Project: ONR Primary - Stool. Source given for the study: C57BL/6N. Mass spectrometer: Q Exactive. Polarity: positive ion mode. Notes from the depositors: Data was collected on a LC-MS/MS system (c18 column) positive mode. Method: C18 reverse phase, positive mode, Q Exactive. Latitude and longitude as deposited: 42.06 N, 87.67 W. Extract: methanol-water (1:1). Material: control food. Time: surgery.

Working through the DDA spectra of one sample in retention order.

MsmsSpectrum(title="F1", rt_s=461, precursor_charge="1+", precursor=249.1846, data={55.0546: (3, "C4H7+"), 69.0702: (66, "C5H9+"), 71.0858: (5, "C5H11+"), 83.0856: (4, "C6H11+"), 85.0653: 2, 95.0856: (3, "C7H11+"), 98.0964: 4, 111.1166: (10, "C8H15+"), 139.0752: (20, "C8H11O2+"), 162.0569: 2, 174.8526: 2, 230.1383: 25, 231.1405: 2, 249.1848: (100, "precursor")})
Call: Likely formula C16H24O2 ([M+H]+, ion C16H25O2+).
Structure candidates for C16H24O2 [M+H]+, most likely first: 3-methoxy-2-methyl-5-(1,2,2-trimethylcyclopentyl)phenol, COc1cc(C2(C)CCCC2(C)C)cc(O)c1C (6%); COc1cc(C2(C)CCCC2(C)C)c(O)cc1C (4%); something else (90%)

MsmsSpectrum(title="F2", rt_s=463, precursor_charge="1+", precursor=200.1280, data={70.0654: (3, "C4H8N+"), 72.0811: (2, "C4H10N+"), 74.0966: (28, "C4H12N+"), 76.9331: 2, 84.0810: (4, "C5H10N+"), 91.9136: 2, 100.0756: (10, "C5H10NO+"), 102.0921: (2, "C5H12NO+"), 117.9594: 24, 126.0917: (7, "C7H12NO+"), 135.9700: 11, 158.1544: 2, 182.1180: (11, "C10H16NO2+"), 183.0184: 2, 200.1282: (100, "precursor")})
Call: Ion formula C10H18NO3+; adduct and structure open.

MsmsSpectrum(title="F3", rt_s=474, precursor_charge="1+", precursor=281.2470, data={55.0547: (20, "C4H7+"), 57.0703: (25, "C4H9+"), 67.0546: (50, "C5H7+"), 69.0701: (70, "C5H9+"), 71.0858: (41, "C5H11+"), 79.0543: (15, "C6H7+"), 81.0700: (100, "C6H9+"), 82.0735: 22, 83.0855: (57, "C6H11+"), 85.1011: (12, "C6H13+"), 93.0699: (22, "C7H9+"), 95.0854: (89, "C7H11+"), 96.0887: 22, 97.0647: (14, "C6H9O+"), 97.1011: (51, "C7H13+"), 99.0804: (18, "C6H11O+"), 105.0698: (14, "C8H9+"), 107.0854: (32, "C8H11+"), 109.1011: (51, "C8H13+"), 111.1167: (19, "C8H15+"), 119.0854: (20, "C9H11+"), 121.1012: (30, "C9H13+"), 123.1166: (34, "C9H15+"), 133.1014: (26, "C10H13+"), 135.1166: (22, "C10H15+"), 137.1325: (17, "C10H17+"), 147.1169: (25, "C11H15+"), 148.1201: 16, 149.1326: (20, "C11H17+"), 161.1320: 24, 163.1476: (15, "C12H19+"), 175.1480: 15, 189.1634: 12, 221.2265: (28, "C16H29+"), 245.2261: (56, "C18H29+"), 263.2365: (27, "C18H31O+")})
Call: Ion formula C18H33O2+; adduct and structure open. Class: Fatty Acyls.

MsmsSpectrum(title="F4", rt_s=481, precursor_charge="1+", precursor=245.2261, data={55.0548: (4, "C4H7+"), 57.0705: (3, "C4H9+"), 60.0040: 2, 67.0547: (14, "C5H7+"), 69.0704: (5, "C5H9+"), 71.0859: (2, "C5H11+"), 79.0545: (4, "C6H7+"), 81.0701: (20, "C6H9+"), 83.0860: (3, "C6H11+"), 91.0542: (5, "C7H7+"), 91.9100: 2, 91.9151: 2, 93.0701: (17, "C7H9+"), 95.0855: (18, "C7H11+"), 105.0700: (15, "C8H9+"), 107.0857: (15, "C8H11+"), 109.1015: (15, "C8H13+"), 119.0854: (20, "C9H11+"), 121.1014: (17, "C9H13+"), 123.1169: (4, "C9H15+"), 133.1011: (35, "C10H13+"), 135.1172: (12, "C10H15+"), 147.1168: (23, "C11H15+"), 149.1327: (11, "C11H17+"), 161.1322: (26, "C12H17+"), 163.1485: (13, "C12H19+"), 175.1478: (21, "C13H19+"), 189.1639: (10, "C14H21+"), 203.1797: (4, "C15H23+"), 228.1232: 3, 245.2260: (100, "precursor")})
Call: Ion formula C18H29+; adduct and structure open.

MsmsSpectrum(title="F5", rt_s=485, precursor_charge="1+", precursor=279.2315, data={55.0547: 4, 57.0703: (4, "C4H9+"), 67.0546: (77, "C5H7+"), 69.0702: (13, "C5H9+"), 71.0857: (4, "C5H11+"), 79.0543: (6, "C6H7+"), 80.9482: 4, 81.0700: (100, "C6H9+"), 83.0856: (11, "C6H11+"), 91.0545: 4, 93.0697: (17, "C7H9+"), 95.0855: (92, "C7H11+"), 96.0886: 3, 99.0804: (5, "C6H11O+"), 107.0857: (18, "C8H11+"), 109.1012: (47, "C8H13+"), 119.0850: 4, 121.1012: (16, "C9H13+"), 123.1168: (28, "C9H15+"), 131.0853: (5, "C10H11+"), 135.1165: (11, "C10H15+"), 137.1321: (16, "C10H17+"), 147.1167: 3, 149.1324: (6, "C11H17+"), 151.1481: 4, 159.1163: 4, 161.1320: 4, 163.1116: 3, 173.1324: 10, 261.2203: (5, "C18H29O+"), 279.2314: (40, "precursor")})
Call: Ion formula C18H31O2+; adduct and structure open. Class: Fatty Acyls.

MsmsSpectrum(title="F6", rt_s=494, precursor_charge="1+", precursor=200.1279, data={70.0655: (5, "C4H8N+"), 74.0966: (35, "C4H12N+"), 76.9333: 2, 82.0734: 2, 84.0809: (9, "C5H10N+"), 91.0543: (2, "C7H7+"), 92.0580: 2, 100.0758: (11, "C5H10NO+"), 117.9596: 25, 126.0918: (4, "C7H12NO+"), 135.9704: 3, 158.1543: 3, 182.1181: (10, "C10H16NO2+"), 200.1286: (100, "precursor")})
Call: Ion formula C10H18NO3+; adduct and structure open.

MsmsSpectrum(title="F7", rt_s=497, precursor_charge="1+", precursor=191.1429, data={56.9841: 2, 81.0703: (2, "C6H9+"), 91.0540: (3, "C7H7+"), 93.0698: (3, "C7H9+"), 105.0697: (11, "C8H9+"), 107.0854: (3, "C8H11+"), 108.0556: 2, 109.1013: (2, "C8H13+"), 119.0856: (3, "C9H11+"), 121.0653: (2, "C8H9O+"), 121.1009: (4, "C9H13+"), 123.0805: (11, "C8H11O+"), 131.0852: (2, "C10H11+"), 133.1010: (19, "C10H13+"), 135.0802: (8, "C9H11O+"), 135.1168: (17, "C10H15+"), 145.1014: (3, "C11H13+"), 148.0868: 4, 149.0821: 11, 149.0960: (19, "C10H13O+"), 150.0660: 3, 150.0767: 3, 150.1018: 3, 151.1116: (17, "C10H15O+"), 161.1084: 2, 162.1030: 2, 163.1115: (25, "C11H15O+"), 173.1326: (3, "C13H17+"), 175.1117: (11, "C12H15O+"), 191.1432: (100, "precursor")})
Call: Ion formula C13H19O+; adduct and structure open.

MsmsSpectrum(title="F8", rt_s=511, precursor_charge="1+", precursor=261.2209, data={52.0309: 4, 67.0546: (6, "C5H7+"), 79.0544: (12, "C6H7+"), 81.0700: (11, "C6H9+"), 91.9123: 8, 93.0698: (7, "C7H9+"), 95.0853: (9, "C7H11+"), 105.0696: (8, "C8H9+"), 107.0854: (13, "C8H11+"), 121.1012: (23, "C9H13+"), 131.0854: (13, "C10H11+"), 133.1007: (6, "C10H13+"), 135.1163: (13, "C10H15+"), 145.1010: (8, "C11H13+"), 147.1168: (9, "C11H15+"), 149.1325: (12, "C11H17+"), 159.1166: (11, "C12H15+"), 173.1316: (11, "C13H17+"), 187.1480: (12, "C14H19+"), 201.1089: 6, 243.2103: (71, "C18H27+"), 261.2207: (100, "precursor")})
Call: Ion formula C18H29O+; adduct and structure open.

MsmsSpectrum(title="F9", rt_s=516, precursor_charge="1+", precursor=279.2314, data={67.0545: (74, "C5H7+"), 69.0702: (9, "C5H9+"), 71.0856: (5, "C5H11+"), 79.0542: (7, "C6H7+"), 81.0700: (96, "C6H9+"), 93.0699: (14, "C7H9+"), 95.0854: (100, "C7H11+"), 107.0853: (16, "C8H11+"), 109.1013: (36, "C8H13+"), 121.1012: (8, "C9H13+"), 123.1163: (29, "C9H15+"), 127.0758: 4, 131.0848: (6, "C10H11+"), 133.1015: (5, "C10H13+"), 135.1161: (7, "C10H15+"), 137.1325: (10, "C10H17+"), 149.1322: 4, 151.1468: 5, 219.0580: 4, 261.2211: (5, "C18H29O+"), 279.2319: (32, "precursor")})
Call: Ion formula C18H31O2+; adduct and structure open. Class: Fatty Acyls.

MsmsSpectrum(title="F10", rt_s=523, precursor_charge="1+", precursor=277.2155, data={55.0549: (4, "C4H7+"), 67.0546: (10, "C5H7+"), 71.0858: (7, "C5H11+"), 79.0544: (18, "C6H7+"), 81.0700: (27, "C6H9+"), 83.0855: (7, "C6H11+"), 90.9768: 4, 91.0541: (9, "C7H7+"), 93.0698: (63, "C7H9+"), 95.0496: (7, "C6H7O+"), 95.0855: (23, "C7H11+"), 105.0700: (18, "C8H9+"), 107.0856: (41, "C8H11+"), 109.1011: (10, "C8H13+"), 119.0857: (17, "C9H11+"), 121.1015: (31, "C9H13+"), 121.1383: 4, 133.1008: (6, "C10H13+"), 135.1166: (32, "C10H15+"), 136.1369: 4, 147.1165: (11, "C11H15+"), 149.1324: (22, "C11H17+"), 161.1325: (9, "C12H17+"), 163.1132: 6, 163.1479: (7, "C12H19+"), 259.2062: (6, "C18H27O+"), 277.2154: (100, "precursor")})
Call: Ion formula C18H29O2+; adduct and structure open.

MsmsSpectrum(title="F11", rt_s=525, precursor_charge="1+", precursor=200.1277, data={70.0655: (6, "C4H8N+"), 72.0813: (2, "C4H10N+"), 74.0966: (36, "C4H12N+"), 83.0492: (2, "C5H7O+"), 84.0809: (8, "C5H10N+"), 90.9768: 1, 91.0541: (1, "C7H7+"), 91.9136: 2, 92.0578: 2, 100.0759: (8, "C5H10NO+"), 117.9597: 13, 126.0918: (3, "C7H12NO+"), 135.9705: 7, 142.9002: 1, 156.1022: (2, "C8H14NO2+"), 158.1545: 6, 182.1182: (7, "C10H16NO2+"), 200.1286: (100, "precursor")})
Call: Ion formula C10H18NO3+; adduct and structure open.

MsmsSpectrum(title="F12", rt_s=531, precursor_charge="1+", precursor=189.1133, data={59.9530: 1, 70.9072: 2, 91.9118: 3, 107.0606: (3, "C6H7N2+"), 108.0561: (3, "C5H6N3+"), 148.0873: (23, "C8H10N3+"), 149.0231: 4, 149.0714: 2, 149.0823: (3, "C7H9N4+"), 167.0560: 4, 172.0866: (17, "C10H10N3+"), 173.0824: (3, "C9H9N4+"), 189.1140: (100, "precursor")})
Call: Ion formula C10H13N4+; adduct and structure open.
